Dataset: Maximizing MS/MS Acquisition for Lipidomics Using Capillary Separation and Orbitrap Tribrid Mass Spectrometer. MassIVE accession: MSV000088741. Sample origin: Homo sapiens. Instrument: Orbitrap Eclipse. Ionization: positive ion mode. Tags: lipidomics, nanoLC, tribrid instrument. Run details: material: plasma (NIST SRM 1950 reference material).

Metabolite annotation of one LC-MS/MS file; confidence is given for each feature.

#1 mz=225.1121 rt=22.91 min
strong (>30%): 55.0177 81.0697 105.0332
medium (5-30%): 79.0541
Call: Ion formula C12H17O4+; adduct and structure open. Confidence 0.99.

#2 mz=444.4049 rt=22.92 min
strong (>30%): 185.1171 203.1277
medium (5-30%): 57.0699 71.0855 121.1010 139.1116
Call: Assigned ions: 203.1277 C10H19O4+, 185.1171 C10H17O3+, 139.1116 C9H15O+. Ion formula C26H54NO4+; adduct and structure open. Confidence 1.00.

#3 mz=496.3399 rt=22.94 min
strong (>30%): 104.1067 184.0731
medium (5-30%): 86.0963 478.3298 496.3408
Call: Fragment formulas: 184.0731 C5H15NO4P+, 104.1067 C5H14NO+, 86.0963 C5H12N+. Level 3: LPC 16:0 | C24H50NO7P | [M+H]+. Branching and the place of the chain on the backbone are not determined.

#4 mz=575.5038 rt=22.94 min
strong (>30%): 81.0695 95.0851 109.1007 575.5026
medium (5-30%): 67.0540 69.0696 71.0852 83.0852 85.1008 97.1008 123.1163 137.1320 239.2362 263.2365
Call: Fragments: 123.1163 C9H15+, 109.1007 C8H13+, 95.0851 C7H11+, 83.0852 C6H11+, 81.0695 C6H9+, 67.0540 C5H7+. Ion formula C37H67O4+; adduct and structure open. Confidence 1.00.

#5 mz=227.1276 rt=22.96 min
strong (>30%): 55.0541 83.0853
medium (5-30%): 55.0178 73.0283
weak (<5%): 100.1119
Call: C12H19O4+; most likely C12H18O4 as [M+H]+. No structure assigned. Confidence 0.99.
Possible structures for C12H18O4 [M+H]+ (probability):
1,6-Bis(acryloyloxy)hexane, C=CC(=O)OCCCCCCOC(=O)C=C: 0.49
(3-methyl-5-prop-2-enoyloxypentyl) prop-2-enoate, C=CC(=O)OCCC(C)CCOC(=O)C=C: 0.07
2-prop-2-enoyloxyhexyl prop-2-enoate, C=CC(=O)OCC(CCCC)OC(=O)C=C: 0.04
5-prop-2-enoyloxyhexyl prop-2-enoate, C=CC(=O)OCCCCC(C)OC(=O)C=C: 0.04
none of these: 0.36

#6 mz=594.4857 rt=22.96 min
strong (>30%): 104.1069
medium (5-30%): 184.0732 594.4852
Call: Peaks explained: 184.0732 C5H15NO4P+, 104.1069 C5H14NO+. Ion formula C32H69NO6P+; adduct and structure open. Confidence 1.00.

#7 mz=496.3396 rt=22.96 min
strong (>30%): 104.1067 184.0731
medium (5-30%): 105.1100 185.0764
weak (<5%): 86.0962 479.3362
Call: LPC 16:0, C24H50NO7P, [M+H]+; lysophosphatidylcholine by its class-specific fragments.

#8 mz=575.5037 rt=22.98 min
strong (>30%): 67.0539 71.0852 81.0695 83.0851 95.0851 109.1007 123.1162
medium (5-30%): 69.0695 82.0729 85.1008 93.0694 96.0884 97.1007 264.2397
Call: Fragment formulas: 109.1007 C8H13+, 95.0851 C7H11+, 81.0695 C6H9+. Ion formula C37H67O4+; adduct and structure open. Likely class: Glycerolipids. Confidence 1.00.

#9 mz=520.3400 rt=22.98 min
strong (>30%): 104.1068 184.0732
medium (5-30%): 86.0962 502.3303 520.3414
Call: Fragments are those of a lysophosphatidylcholine. Mass fits LPC 18:2, C26H50NO7P, as [M+H]+. The chain is known only by its carbons and double bonds.

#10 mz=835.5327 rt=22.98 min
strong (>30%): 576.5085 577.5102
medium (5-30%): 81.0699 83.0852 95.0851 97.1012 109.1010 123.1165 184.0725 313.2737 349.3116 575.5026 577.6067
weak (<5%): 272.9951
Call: C43H80O13P+; most likely C43H79O13P as [M+H]+. No structure assigned. Likely class: Glycerophospholipids. Confidence 1.00.

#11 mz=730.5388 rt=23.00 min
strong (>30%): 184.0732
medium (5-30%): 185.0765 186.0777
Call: PC 32:2, C40H76NO8P, [M+H]+; phosphatidylcholine by its class-specific fragments.

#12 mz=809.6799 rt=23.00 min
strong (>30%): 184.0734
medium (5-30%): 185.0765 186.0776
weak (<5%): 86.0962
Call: Unknown.

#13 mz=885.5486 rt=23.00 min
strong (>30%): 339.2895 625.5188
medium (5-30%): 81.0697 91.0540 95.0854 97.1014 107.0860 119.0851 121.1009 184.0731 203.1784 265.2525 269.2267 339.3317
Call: C47H82O13P+; most likely C47H81O13P as [M+H]+. No structure assigned. Likely class: Glycerophospholipids. Confidence 0.95.

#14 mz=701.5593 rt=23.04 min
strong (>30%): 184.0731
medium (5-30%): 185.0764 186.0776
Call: [M+H]+ of SM 34:2;O2, C39H77N2O6P (rule-based lipid annotation). Sum composition; the individual chains are not resolved.

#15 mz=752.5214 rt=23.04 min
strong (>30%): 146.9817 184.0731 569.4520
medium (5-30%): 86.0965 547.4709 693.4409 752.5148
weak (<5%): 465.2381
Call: Ion formula C40H76NNaO8P+; adduct and structure open. Likely class: Glycerophospholipids. Confidence 0.99.

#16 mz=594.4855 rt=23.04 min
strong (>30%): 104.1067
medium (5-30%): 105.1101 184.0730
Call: Assigned ions: 184.0730 C5H15NO4P+, 104.1067 C5H14NO+. Ion formula C32H69NO6P+; adduct and structure open. Likely class: Glycerophospholipids. Confidence 1.00.

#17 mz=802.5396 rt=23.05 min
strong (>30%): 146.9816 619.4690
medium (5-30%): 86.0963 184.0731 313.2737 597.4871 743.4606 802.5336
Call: C44H78NNaO8P+; most likely C44H78NO8P as [M+Na]+. No structure assigned. Confidence 0.98.

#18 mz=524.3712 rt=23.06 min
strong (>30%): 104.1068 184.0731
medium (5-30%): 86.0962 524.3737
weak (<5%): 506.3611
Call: Assigned ions: 184.0731 C5H15NO4P+, 104.1068 C5H14NO+, 86.0962 C5H12N+. Lipid: LPC 18:0 (C26H54NO7P, [M+H]+). Branching and the place of the chain on the backbone are not determined.

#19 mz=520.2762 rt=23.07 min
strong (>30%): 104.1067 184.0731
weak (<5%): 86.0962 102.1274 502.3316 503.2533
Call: Unassigned.

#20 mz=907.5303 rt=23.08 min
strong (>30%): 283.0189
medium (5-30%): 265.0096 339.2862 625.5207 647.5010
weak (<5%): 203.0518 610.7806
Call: C47H81NaO13P+; most likely C47H81O13P as [M+Na]+. No structure assigned. Confidence 0.97.

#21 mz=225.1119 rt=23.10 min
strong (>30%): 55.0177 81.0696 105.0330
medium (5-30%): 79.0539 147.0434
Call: Ion formula C12H17O4+; adduct and structure open. Confidence 0.99.

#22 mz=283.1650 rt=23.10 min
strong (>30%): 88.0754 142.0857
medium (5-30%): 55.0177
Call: Peaks explained: 142.0857 C7H12NO2+, 88.0754 C4H10NO+, 55.0177 C3H3O+. Best ion formula, uncertain: C14H23N2O4+. Confidence 0.74.

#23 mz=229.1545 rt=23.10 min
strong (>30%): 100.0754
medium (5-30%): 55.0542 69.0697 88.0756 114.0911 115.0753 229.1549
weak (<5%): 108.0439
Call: Best ion formula, uncertain: C11H21N2O3+. Confidence 0.81.

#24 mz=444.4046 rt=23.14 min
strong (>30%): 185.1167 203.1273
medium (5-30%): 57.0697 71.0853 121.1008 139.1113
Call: Main product ions: 203.1273 C10H19O4+, 185.1167 C10H17O3+, 139.1113 C9H15O+, 121.1008 C9H13+, 71.0853 C5H11+, 57.0697 C4H9+. Ion formula C26H54NO4+; adduct and structure open. Confidence 1.00.

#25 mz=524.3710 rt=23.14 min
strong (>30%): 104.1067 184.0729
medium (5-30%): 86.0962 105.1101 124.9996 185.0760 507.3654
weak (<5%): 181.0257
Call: LPC 18:0, C26H54NO7P, [M+H]+; lysophosphatidylcholine by its class-specific fragments. Branching and the place of the chain on the backbone are not determined.

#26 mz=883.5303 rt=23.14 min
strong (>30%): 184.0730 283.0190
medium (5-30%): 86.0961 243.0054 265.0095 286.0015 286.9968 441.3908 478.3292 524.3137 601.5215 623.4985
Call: Not annotated.

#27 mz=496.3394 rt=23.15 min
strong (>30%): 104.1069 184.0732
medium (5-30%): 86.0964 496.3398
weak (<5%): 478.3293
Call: Level 3: LPC 16:0 | C24H50NO7P | [M+H]+. Branching and the place of the chain on the backbone are not determined.

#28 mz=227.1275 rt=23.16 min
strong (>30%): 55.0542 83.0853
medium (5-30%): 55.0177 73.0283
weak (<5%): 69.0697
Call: Peaks explained: 83.0853 C6H11+, 55.0542 C4H7+. C12H19O4+; most likely C12H18O4 as [M+H]+. No structure assigned. Confidence 0.98.
Possible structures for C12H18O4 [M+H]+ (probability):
1,6-Bis(acryloyloxy)hexane, C=CC(=O)OCCCCCCOC(=O)C=C: 0.49
(3-methyl-5-prop-2-enoyloxypentyl) prop-2-enoate, C=CC(=O)OCCC(C)CCOC(=O)C=C: 0.07
2-prop-2-enoyloxyhexyl prop-2-enoate, C=CC(=O)OCC(CCCC)OC(=O)C=C: 0.04
5-prop-2-enoyloxyhexyl prop-2-enoate, C=CC(=O)OCCCCC(C)OC(=O)C=C: 0.04
none of these: 0.36

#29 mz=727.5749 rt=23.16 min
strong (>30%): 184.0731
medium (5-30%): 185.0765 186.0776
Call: sphingomyelin; SM 36:3;O2; C41H79N2O6P; [M+H]+. Sum composition; the individual chains are not resolved.

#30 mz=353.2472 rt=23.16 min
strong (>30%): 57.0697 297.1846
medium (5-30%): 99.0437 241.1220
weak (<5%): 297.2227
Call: Fragment formulas: 297.1846 C20H25O2+, 241.1220 C16H17O2+, 99.0437 C5H7O2+, 57.0697 C4H9+. Ion formula C24H33O2+; adduct and structure open. Possibly formed in the source. Confidence 1.00.

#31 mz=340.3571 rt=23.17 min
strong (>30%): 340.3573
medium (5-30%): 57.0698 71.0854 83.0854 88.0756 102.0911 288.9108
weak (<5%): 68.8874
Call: C22H46NO+; most likely C22H45NO as [M+H]+. No structure assigned. Confidence 0.95.
Possible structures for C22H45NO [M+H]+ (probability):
Docosanamide, CCCCCCCCCCCCCCCCCCCCCC(N)=O: 0.10
4-octadecylmorpholine, CCCCCCCCCCCCCCCCCCN1CCOCC1: 0.07
none of these: 0.83

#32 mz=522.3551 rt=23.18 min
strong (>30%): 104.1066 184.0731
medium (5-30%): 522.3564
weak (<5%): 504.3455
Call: Level 3: LPC 18:1 | C26H52NO7P | [M+H]+.

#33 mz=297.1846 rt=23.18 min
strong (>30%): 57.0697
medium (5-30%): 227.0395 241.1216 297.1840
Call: Main product ions: 241.1216 C16H17O2+, 57.0697 C4H9+. C20H25O2+; most likely C20H24O2 as [M+H]+. No structure assigned. Confidence 0.90.
